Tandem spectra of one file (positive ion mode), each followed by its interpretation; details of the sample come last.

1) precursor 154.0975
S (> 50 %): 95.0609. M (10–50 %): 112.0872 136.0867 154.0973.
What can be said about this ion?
Putatively N-Acetylhistamine (C7H11N3O, [M+H]+): [nH]1cncc1CCN=C(C)O. Compound class: Organic acids and derivatives / Carboxylic acids and derivatives. Observed at 1.2 min.

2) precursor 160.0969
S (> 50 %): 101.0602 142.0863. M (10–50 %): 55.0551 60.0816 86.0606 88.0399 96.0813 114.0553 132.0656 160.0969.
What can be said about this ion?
Likely formula C7H13NO3 ([M+H]+, ion C7H14NO3+). Estimated probability 0.86. Observed at 1.3 min.
Structure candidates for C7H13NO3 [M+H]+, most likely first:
C2:0 N-Acyl 5-aminovaleric acid, CC(=O)NCCCCC(=O)O 13%
not listed 87%

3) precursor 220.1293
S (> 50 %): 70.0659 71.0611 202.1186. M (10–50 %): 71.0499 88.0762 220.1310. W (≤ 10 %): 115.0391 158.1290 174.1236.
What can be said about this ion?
Likely formula C8H17N3O4 ([M+H]+, ion C8H18N3O4+). Class: Carboxylic acids and derivatives. Estimated probability 0.91. Observed at 1.4 min.

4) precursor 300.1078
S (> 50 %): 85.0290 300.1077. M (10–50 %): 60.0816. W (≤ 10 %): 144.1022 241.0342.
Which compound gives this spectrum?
Likely formula C13H17NO7 ([M+H]+, ion C13H18NO7+). Class: Furans. Estimated probability 0.95. Observed at 2.6 min.
Structure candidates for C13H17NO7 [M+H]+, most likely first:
C[N+](C)(C)CC(CC(=O)[O-])OC(=O)c1ccc(C(=O)O)o1 (in silico) 20%
not listed 80%

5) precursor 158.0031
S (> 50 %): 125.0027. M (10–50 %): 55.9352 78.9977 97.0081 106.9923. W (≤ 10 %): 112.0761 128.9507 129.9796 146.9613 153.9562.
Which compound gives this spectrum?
No confident match or formula. Observed at 3.2 min.

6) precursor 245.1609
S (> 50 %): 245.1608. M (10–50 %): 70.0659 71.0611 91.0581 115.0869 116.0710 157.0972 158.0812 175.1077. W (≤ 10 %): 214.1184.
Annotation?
Likely formula C10H20N4O3 ([M+H]+, ion C10H21N4O3+). Estimated probability 0.95. Observed at 1.9 min.
Structure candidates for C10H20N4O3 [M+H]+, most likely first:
CN=C(NC)NCCCC(NC(C)=O)C(=O)O (in silico) 22%
not listed 78%

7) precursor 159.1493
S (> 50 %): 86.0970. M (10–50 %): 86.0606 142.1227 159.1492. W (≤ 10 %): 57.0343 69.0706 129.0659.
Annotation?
Putatively C3:0 Cadaverine (C8H18N2O, [M+H]+): CCC(=O)NCCCCCN. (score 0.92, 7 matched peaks). Observed at 1.5 min.

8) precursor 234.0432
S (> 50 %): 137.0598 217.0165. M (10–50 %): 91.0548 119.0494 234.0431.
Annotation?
Ion formula C8H12NO5S+; adduct and structure open. Class: Organic sulfuric acids and derivatives. Estimated probability 1.00. Observed at 2.5 min.

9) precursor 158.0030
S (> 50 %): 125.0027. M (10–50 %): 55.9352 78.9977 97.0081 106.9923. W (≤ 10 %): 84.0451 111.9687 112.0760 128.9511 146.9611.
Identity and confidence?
Unknown. Observed at 3.1 min.

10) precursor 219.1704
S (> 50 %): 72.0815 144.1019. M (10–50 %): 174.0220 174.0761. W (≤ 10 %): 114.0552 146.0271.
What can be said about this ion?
Ion formula C10H23N2O3+; adduct and structure open. Estimated probability 1.00. Observed at 1.1 min.

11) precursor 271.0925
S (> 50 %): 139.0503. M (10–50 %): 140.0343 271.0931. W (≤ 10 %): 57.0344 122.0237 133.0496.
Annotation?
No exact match. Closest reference: 5-Methyluridine, Cc1cn(C2OC(CO)C(O)C2O)c(=O)[nH]c1=O ([M+H]+ 259.0925), shifted by +12.0000 (+C). Formula C11H14N2O6, [M+H]+. Treat the relationship as a lead only. Observed at 4.7 min.

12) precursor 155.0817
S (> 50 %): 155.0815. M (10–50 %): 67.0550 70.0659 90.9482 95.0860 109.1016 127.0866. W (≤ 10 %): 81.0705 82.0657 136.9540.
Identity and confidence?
Ion formula C7H11N2O2+; adduct and structure open. Estimated probability 0.99. Observed at 3.6 min.

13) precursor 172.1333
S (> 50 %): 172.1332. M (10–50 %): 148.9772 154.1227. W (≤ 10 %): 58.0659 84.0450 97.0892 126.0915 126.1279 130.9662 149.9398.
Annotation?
Ion formula C9H18NO2+; adduct and structure open. Estimated probability 0.98. Observed at 1.6 min.

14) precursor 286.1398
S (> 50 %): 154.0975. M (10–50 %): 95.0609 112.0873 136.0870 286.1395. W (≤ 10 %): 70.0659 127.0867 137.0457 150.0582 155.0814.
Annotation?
Likely formula C12H19N3O5 ([M+H]+, ion C12H20N3O5+). Class: Organooxygen compounds. Estimated probability 0.96. Observed at 1.3 min.
Structure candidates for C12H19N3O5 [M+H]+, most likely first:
CC(=O)NCCc1cn(C2OC(CO)C(O)C2O)cn1 (in silico) 20%
not listed 80%

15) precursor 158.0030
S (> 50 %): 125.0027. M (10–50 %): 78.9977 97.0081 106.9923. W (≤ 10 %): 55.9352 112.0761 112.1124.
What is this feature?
Unknown. Observed at 2.0 min.

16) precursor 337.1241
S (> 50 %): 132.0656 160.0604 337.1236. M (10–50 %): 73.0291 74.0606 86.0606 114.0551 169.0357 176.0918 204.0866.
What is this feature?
Likely formula C12H20N2O9 ([M+H]+, ion C12H21N2O9+). Class: Carboxylic acids and derivatives. Estimated probability 0.99. Observed at 1.3 min.
Structure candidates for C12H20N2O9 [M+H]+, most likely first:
O=C(O)CN(CCOCCN(CC(=O)O)CC(=O)O)CC(=O)O 30%
O=C(O)CN(CCN(CC(=O)O)CC(=O)OCCO)CC(=O)O 18%
not listed 52%

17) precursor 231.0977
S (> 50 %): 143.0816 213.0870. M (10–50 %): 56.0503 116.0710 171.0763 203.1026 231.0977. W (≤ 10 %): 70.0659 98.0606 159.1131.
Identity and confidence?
Likely formula C9H14N2O5 ([M+H]+, ion C9H15N2O5+). Class: Carboxylic acids and derivatives. Estimated probability 0.96. Observed at 1.2 min.

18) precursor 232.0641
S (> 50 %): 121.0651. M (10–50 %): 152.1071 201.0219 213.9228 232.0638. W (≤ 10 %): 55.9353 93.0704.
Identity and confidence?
Best structure, with high confidence: N-Methyltyramine sulfate, CNCCc1ccc(OS(=O)(=O)O)cc1 (C9H13NO4S, [M+H]+). Class: Organic sulfuric acids and derivatives. Estimated probability 0.92. Observed at 3.3 min.
Structure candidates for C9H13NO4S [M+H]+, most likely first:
N-Methyltyramine sulfate, CNCCc1ccc(OS(=O)(=O)O)cc1 92%
not listed 8%

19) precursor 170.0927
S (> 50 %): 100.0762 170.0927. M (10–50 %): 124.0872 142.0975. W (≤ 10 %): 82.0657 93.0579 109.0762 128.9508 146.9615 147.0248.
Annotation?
Ion formula C7H12N3O2+; adduct and structure open. Estimated probability 0.99. Observed at 1.7 min.

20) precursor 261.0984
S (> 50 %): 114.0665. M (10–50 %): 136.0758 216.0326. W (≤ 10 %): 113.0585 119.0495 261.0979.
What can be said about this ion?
Likely formula C12H12N4O3 ([M+H]+, ion C12H13N4O3+). Estimated probability 0.78. Observed at 2.2 min.
Structure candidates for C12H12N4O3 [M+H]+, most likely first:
CN1C(N)=NC(=O)C1C1(O)C(=O)Nc2ccccc21 36%
not listed 64%

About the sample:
Organism: Homo sapiens
Study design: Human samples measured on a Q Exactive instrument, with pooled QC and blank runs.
Run details: method: Q Exactive
Project: data grenoble-08-06-2020-blabla
